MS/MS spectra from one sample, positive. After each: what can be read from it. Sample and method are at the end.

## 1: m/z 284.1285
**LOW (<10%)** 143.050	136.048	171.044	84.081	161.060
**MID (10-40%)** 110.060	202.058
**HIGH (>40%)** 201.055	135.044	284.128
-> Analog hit: Piperyline | O=C(C=CC=Cc1ccc2c(c1)OCO2)N1CCCC1 | [M+H]+ | delta +12.0000 | +C. (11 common, 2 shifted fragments) Ion C17H18NO3+, neutral C17H17NO3. The formula is firmer than the structure. RT 290 s.

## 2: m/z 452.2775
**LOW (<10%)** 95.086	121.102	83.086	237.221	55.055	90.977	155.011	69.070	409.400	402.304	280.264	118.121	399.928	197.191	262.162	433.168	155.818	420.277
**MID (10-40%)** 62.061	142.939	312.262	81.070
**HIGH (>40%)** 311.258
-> Fragments: 311.258 C19H35O3+, 81.070 C6H9+, 62.061 C2H8NO+. Lipid: LPE 16:1 (C21H42NO7P, [M+H]+). RT 292 s.

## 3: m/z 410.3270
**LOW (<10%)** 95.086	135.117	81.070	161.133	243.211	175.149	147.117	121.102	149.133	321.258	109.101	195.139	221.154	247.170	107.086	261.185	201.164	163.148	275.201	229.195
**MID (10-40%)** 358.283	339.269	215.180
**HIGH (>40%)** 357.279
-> Assigned ions: 357.279 C24H37O2+, 339.269 C24H35O+, 215.180 C16H23+. [M+NH4]+ of Deoxycholic acid (C24H40O4); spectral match. CC(CCC(=O)O)C1CCC2C3CCC4CC(O)CCC4(C)C3CC(O)C12C Could also be ChenoDeoxyCholic acid (CC(CCC(=O)O)C1CCC2C3C(O)CC4CC(O)CCC4(C)C3CCC12C). Compound class: Lipids and lipid-like molecules / Steroids and steroid derivatives. RT 295 s.

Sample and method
Sample origin: Homo sapiens
MS platform: Q Exactive
Study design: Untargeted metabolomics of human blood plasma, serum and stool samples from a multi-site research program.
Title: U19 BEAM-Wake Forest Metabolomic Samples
Keywords: Serum, Plasma, Fecal
Accession: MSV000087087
